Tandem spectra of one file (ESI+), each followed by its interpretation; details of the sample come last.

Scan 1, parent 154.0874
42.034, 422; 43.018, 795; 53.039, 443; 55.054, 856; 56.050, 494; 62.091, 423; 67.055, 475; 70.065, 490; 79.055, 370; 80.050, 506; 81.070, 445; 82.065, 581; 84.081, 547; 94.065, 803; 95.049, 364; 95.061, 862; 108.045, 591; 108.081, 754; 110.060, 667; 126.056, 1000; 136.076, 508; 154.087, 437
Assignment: Composition C8H12NO2+; not identified further. Collision energy 80.
Fragment ions: 42.034 C2H4N+ (loss of C6H8O2); 43.018 C2H3O+ (loss of C6H9NO); 53.039 C4H5+ (loss of C4H7NO2); 55.054 C4H7+ (loss of C4H5NO2); 56.050 C3H6N+ (loss of C5H6O2); 67.055 C5H7+ (loss of C3H5NO2); 70.065 C4H8N+ (loss of C4H4O2); 79.055 C6H7+ (loss of C2H5NO2); 80.050 C5H6N+ (loss of C3H6O2); 81.070 C6H9+ (loss of C2H3NO2); 82.065 C5H8N+ (loss of C3H4O2); 84.081 C5H10N+ (loss of C3H2O2); 94.065 C6H8N+ (loss of C2H4O2); 95.049 C6H7O+ (loss of C2H5NO); 108.045 C6H6NO+ (loss of C2H6O); 108.081 C7H10N+ (loss of CH2O2); 110.060 C6H8NO+ (loss of C2H4O); 126.056 C6H8NO2+ (loss of C2H4); 136.076 C8H10NO+ (loss of H2O); 154.087 C8H12NO2+ precursor

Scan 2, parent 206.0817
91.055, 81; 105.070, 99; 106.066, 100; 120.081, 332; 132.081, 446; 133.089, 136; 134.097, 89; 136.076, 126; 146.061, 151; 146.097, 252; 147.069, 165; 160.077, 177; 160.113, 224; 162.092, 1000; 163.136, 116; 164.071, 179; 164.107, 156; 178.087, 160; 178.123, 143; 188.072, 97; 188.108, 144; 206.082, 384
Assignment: Ion C11H12NO3+, likely [M+H]+ of C11H11NO3; structure open. Collision energy 50.
Fragment ions: 91.055 C7H7+ (loss of C4H5NO3); 105.070 C8H9+ (loss of C3H3NO3); 106.066 C7H8N+ (loss of C4H4O3); 120.081 C8H10N+ (loss of C3H2O3); 132.081 C9H10N+ (loss of C2H2O3); 133.089 C9H11N+•; 134.097 C9H12N+ (loss of C2O3); 136.076 C8H10NO+ (loss of C3H2O2); 146.061 C9H8NO+ (loss of C2H4O2); 147.069 C9H9NO+•; 160.077 C10H10NO+ (loss of CH2O2); 162.092 C10H12NO+ (loss of CO2); 164.071 C9H10NO2+ (loss of C2H2O); 178.087 C10H12NO2+ (loss of CO); 188.072 C11H10NO2+ (loss of H2O); 206.082 C11H12NO3+ precursor

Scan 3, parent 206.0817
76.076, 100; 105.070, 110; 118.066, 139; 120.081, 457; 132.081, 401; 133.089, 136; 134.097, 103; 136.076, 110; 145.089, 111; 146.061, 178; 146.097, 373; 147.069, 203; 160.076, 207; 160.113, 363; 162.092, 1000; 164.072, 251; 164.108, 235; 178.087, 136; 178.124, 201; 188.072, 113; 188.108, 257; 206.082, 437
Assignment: Ion C11H12NO3+, likely [M+H]+ of C11H11NO3; structure open. Collision energy 50.
Fragment ions: 105.070 C8H9+ (loss of C3H3NO3); 118.066 C8H8N+ (loss of C3H4O3); 120.081 C8H10N+ (loss of C3H2O3); 132.081 C9H10N+ (loss of C2H2O3); 133.089 C9H11N+•; 134.097 C9H12N+ (loss of C2O3); 136.076 C8H10NO+ (loss of C3H2O2); 145.089 C10H11N+•; 146.061 C9H8NO+ (loss of C2H4O2); 147.069 C9H9NO+•; 160.076 C10H10NO+ (loss of CH2O2); 162.092 C10H12NO+ (loss of CO2); 164.072 C9H10NO2+ (loss of C2H2O); 178.087 C10H12NO2+ (loss of CO); 188.072 C11H10NO2+ (loss of H2O); 206.082 C11H12NO3+ precursor

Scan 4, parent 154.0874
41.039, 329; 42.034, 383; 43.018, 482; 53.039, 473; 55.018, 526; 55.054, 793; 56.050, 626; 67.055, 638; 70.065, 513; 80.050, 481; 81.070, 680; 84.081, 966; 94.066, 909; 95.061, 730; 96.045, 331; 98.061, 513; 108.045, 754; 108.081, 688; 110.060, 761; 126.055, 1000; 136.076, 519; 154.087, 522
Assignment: Composition C8H12NO2+; not identified further. Collision energy 80.
Fragment ions: 41.039 C3H5+ (loss of C5H7NO2); 42.034 C2H4N+ (loss of C6H8O2); 43.018 C2H3O+ (loss of C6H9NO); 53.039 C4H5+ (loss of C4H7NO2); 55.018 C3H3O+ (loss of C5H9NO); 55.054 C4H7+ (loss of C4H5NO2); 56.050 C3H6N+ (loss of C5H6O2); 67.055 C5H7+ (loss of C3H5NO2); 70.065 C4H8N+ (loss of C4H4O2); 80.050 C5H6N+ (loss of C3H6O2); 81.070 C6H9+ (loss of C2H3NO2); 84.081 C5H10N+ (loss of C3H2O2); 94.066 C6H8N+ (loss of C2H4O2); 96.045 C5H6NO+ (loss of C3H6O); 98.061 C5H8NO+ (loss of C3H4O); 108.045 C6H6NO+ (loss of C2H6O); 108.081 C7H10N+ (loss of CH2O2); 110.060 C6H8NO+ (loss of C2H4O); 126.055 C6H8NO2+ (loss of C2H4); 136.076 C8H10NO+ (loss of H2O); 154.087 C8H12NO2+ precursor

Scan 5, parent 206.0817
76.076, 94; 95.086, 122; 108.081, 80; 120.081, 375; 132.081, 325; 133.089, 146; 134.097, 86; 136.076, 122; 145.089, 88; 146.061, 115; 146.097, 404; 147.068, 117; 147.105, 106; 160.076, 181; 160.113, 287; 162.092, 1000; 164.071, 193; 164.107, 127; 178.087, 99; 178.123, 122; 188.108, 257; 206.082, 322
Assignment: Ion C11H12NO3+, likely [M+H]+ of C11H11NO3; structure open. Collision energy 50.
Fragment ions: 108.081 C7H10N+ (loss of C4H2O3); 120.081 C8H10N+ (loss of C3H2O3); 132.081 C9H10N+ (loss of C2H2O3); 133.089 C9H11N+•; 134.097 C9H12N+ (loss of C2O3); 136.076 C8H10NO+ (loss of C3H2O2); 146.061 C9H8NO+ (loss of C2H4O2); 147.068 C9H9NO+•; 160.076 C10H10NO+ (loss of CH2O2); 162.092 C10H12NO+ (loss of CO2); 164.071 C9H10NO2+ (loss of C2H2O); 178.087 C10H12NO2+ (loss of CO); 206.082 C11H12NO3+ precursor

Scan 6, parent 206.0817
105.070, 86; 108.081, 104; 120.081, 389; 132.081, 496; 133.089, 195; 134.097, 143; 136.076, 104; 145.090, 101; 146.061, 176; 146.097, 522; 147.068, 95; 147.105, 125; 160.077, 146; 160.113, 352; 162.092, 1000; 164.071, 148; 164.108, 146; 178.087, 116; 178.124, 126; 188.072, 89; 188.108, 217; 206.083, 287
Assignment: Ion C11H12NO3+, likely [M+H]+ of C11H11NO3; structure open. Collision energy 50.
Fragment ions: 105.070 C8H9+ (loss of C3H3NO3); 108.081 C7H10N+ (loss of C4H2O3); 120.081 C8H10N+ (loss of C3H2O3); 132.081 C9H10N+ (loss of C2H2O3); 133.089 C9H11N+•; 134.097 C9H12N+ (loss of C2O3); 136.076 C8H10NO+ (loss of C3H2O2); 145.090 C10H11N+•; 146.061 C9H8NO+ (loss of C2H4O2); 160.077 C10H10NO+ (loss of CH2O2); 162.092 C10H12NO+ (loss of CO2); 164.071 C9H10NO2+ (loss of C2H2O); 178.087 C10H12NO2+ (loss of CO); 188.072 C11H10NO2+ (loss of H2O); 206.083 C11H12NO3+ precursor

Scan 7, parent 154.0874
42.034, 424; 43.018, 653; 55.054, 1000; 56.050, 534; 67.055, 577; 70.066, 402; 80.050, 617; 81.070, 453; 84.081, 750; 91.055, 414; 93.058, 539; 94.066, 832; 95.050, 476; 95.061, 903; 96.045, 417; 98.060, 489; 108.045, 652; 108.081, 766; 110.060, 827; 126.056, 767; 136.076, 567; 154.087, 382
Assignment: Composition C8H12NO2+; not identified further. Collision energy 80.
Fragment ions: 42.034 C2H4N+ (loss of C6H8O2); 43.018 C2H3O+ (loss of C6H9NO); 55.054 C4H7+ (loss of C4H5NO2); 56.050 C3H6N+ (loss of C5H6O2); 67.055 C5H7+ (loss of C3H5NO2); 70.066 C4H8N+ (loss of C4H4O2); 80.050 C5H6N+ (loss of C3H6O2); 81.070 C6H9+ (loss of C2H3NO2); 84.081 C5H10N+ (loss of C3H2O2); 91.055 C7H7+ (loss of CH5NO2); 93.058 C6H7N+•; 94.066 C6H8N+ (loss of C2H4O2); 95.050 C6H7O+ (loss of C2H5NO); 96.045 C5H6NO+ (loss of C3H6O); 98.060 C5H8NO+ (loss of C3H4O); 108.045 C6H6NO+ (loss of C2H6O); 108.081 C7H10N+ (loss of CH2O2); 110.060 C6H8NO+ (loss of C2H4O); 126.056 C6H8NO2+ (loss of C2H4); 136.076 C8H10NO+ (loss of H2O); 154.087 C8H12NO2+ precursor

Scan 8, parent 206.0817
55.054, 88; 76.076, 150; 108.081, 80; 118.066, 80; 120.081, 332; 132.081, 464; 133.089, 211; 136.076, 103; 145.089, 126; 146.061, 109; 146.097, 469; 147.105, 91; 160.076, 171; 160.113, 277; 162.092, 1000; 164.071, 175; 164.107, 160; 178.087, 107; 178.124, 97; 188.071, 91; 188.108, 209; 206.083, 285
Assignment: Ion C11H12NO3+, likely [M+H]+ of C11H11NO3; structure open. Collision energy 50.
Fragment ions: 55.054 C4H7+ (loss of C7H5NO3); 108.081 C7H10N+ (loss of C4H2O3); 118.066 C8H8N+ (loss of C3H4O3); 120.081 C8H10N+ (loss of C3H2O3); 132.081 C9H10N+ (loss of C2H2O3); 133.089 C9H11N+•; 136.076 C8H10NO+ (loss of C3H2O2); 145.089 C10H11N+•; 146.061 C9H8NO+ (loss of C2H4O2); 160.076 C10H10NO+ (loss of CH2O2); 162.092 C10H12NO+ (loss of CO2); 164.071 C9H10NO2+ (loss of C2H2O); 178.087 C10H12NO2+ (loss of CO); 188.071 C11H10NO2+ (loss of H2O); 206.083 C11H12NO3+ precursor

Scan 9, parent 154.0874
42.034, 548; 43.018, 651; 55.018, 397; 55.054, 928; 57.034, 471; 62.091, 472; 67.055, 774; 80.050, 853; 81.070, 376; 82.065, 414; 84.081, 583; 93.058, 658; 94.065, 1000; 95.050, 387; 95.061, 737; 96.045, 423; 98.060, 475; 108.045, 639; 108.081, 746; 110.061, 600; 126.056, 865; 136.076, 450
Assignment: Composition C8H12NO2+; not identified further. Collision energy 80.
Fragment ions: 42.034 C2H4N+ (loss of C6H8O2); 43.018 C2H3O+ (loss of C6H9NO); 55.018 C3H3O+ (loss of C5H9NO); 55.054 C4H7+ (loss of C4H5NO2); 57.034 C3H5O+ (loss of C5H7NO); 67.055 C5H7+ (loss of C3H5NO2); 80.050 C5H6N+ (loss of C3H6O2); 81.070 C6H9+ (loss of C2H3NO2); 82.065 C5H8N+ (loss of C3H4O2); 84.081 C5H10N+ (loss of C3H2O2); 93.058 C6H7N+•; 94.065 C6H8N+ (loss of C2H4O2); 95.050 C6H7O+ (loss of C2H5NO); 96.045 C5H6NO+ (loss of C3H6O); 98.060 C5H8NO+ (loss of C3H4O); 108.045 C6H6NO+ (loss of C2H6O); 108.081 C7H10N+ (loss of CH2O2); 110.061 C6H8NO+ (loss of C2H4O); 126.056 C6H8NO2+ (loss of C2H4); 136.076 C8H10NO+ (loss of H2O)

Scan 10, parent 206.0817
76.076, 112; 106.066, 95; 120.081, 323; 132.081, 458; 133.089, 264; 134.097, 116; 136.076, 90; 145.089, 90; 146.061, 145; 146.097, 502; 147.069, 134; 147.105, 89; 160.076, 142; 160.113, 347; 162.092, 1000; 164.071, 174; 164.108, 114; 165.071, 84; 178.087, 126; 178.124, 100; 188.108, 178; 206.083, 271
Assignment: Ion C11H12NO3+, likely [M+H]+ of C11H11NO3; structure open. Collision energy 50.
Fragment ions: 106.066 C7H8N+ (loss of C4H4O3); 120.081 C8H10N+ (loss of C3H2O3); 132.081 C9H10N+ (loss of C2H2O3); 133.089 C9H11N+•; 134.097 C9H12N+ (loss of C2O3); 136.076 C8H10NO+ (loss of C3H2O2); 146.061 C9H8NO+ (loss of C2H4O2); 147.069 C9H9NO+•; 160.076 C10H10NO+ (loss of CH2O2); 162.092 C10H12NO+ (loss of CO2); 164.071 C9H10NO2+ (loss of C2H2O); 178.087 C10H12NO2+ (loss of CO); 206.083 C11H12NO3+ precursor

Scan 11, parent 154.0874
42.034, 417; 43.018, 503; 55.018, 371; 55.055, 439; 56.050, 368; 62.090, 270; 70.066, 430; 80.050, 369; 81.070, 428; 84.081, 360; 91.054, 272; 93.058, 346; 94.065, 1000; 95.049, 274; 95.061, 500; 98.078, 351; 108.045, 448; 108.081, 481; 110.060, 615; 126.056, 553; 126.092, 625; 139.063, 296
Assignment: Composition C8H12NO2+; not identified further. Collision energy 80.
Fragment ions: 42.034 C2H4N+ (loss of C6H8O2); 43.018 C2H3O+ (loss of C6H9NO); 55.018 C3H3O+ (loss of C5H9NO); 55.055 C4H7+ (loss of C4H5NO2); 56.050 C3H6N+ (loss of C5H6O2); 70.066 C4H8N+ (loss of C4H4O2); 80.050 C5H6N+ (loss of C3H6O2); 81.070 C6H9+ (loss of C2H3NO2); 84.081 C5H10N+ (loss of C3H2O2); 91.054 C7H7+ (loss of CH5NO2); 93.058 C6H7N+•; 94.065 C6H8N+ (loss of C2H4O2); 95.049 C6H7O+ (loss of C2H5NO); 108.045 C6H6NO+ (loss of C2H6O); 108.081 C7H10N+ (loss of CH2O2); 110.060 C6H8NO+ (loss of C2H4O); 126.056 C6H8NO2+ (loss of C2H4); 126.092 C7H12NO+ (loss of CO); 139.063 C7H9NO2+•

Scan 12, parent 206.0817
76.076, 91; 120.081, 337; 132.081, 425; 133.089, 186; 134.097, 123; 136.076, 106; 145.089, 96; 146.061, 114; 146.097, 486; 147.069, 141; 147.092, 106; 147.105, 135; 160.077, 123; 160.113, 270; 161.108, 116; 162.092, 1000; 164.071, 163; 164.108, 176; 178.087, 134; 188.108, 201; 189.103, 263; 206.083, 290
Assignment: Ion C11H12NO3+, likely [M+H]+ of C11H11NO3; structure open. Collision energy 50.
Fragment ions: 120.081 C8H10N+ (loss of C3H2O3); 132.081 C9H10N+ (loss of C2H2O3); 133.089 C9H11N+•; 134.097 C9H12N+ (loss of C2O3); 136.076 C8H10NO+ (loss of C3H2O2); 146.061 C9H8NO+ (loss of C2H4O2); 147.069 C9H9NO+•; 160.077 C10H10NO+ (loss of CH2O2); 162.092 C10H12NO+ (loss of CO2); 164.071 C9H10NO2+ (loss of C2H2O); 178.087 C10H12NO2+ (loss of CO); 206.083 C11H12NO3+ precursor

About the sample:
MS platform: Thermo Orbitrap Exploris 480
Extract: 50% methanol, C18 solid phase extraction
Material: feces
Clinical group: healthy control
Sample: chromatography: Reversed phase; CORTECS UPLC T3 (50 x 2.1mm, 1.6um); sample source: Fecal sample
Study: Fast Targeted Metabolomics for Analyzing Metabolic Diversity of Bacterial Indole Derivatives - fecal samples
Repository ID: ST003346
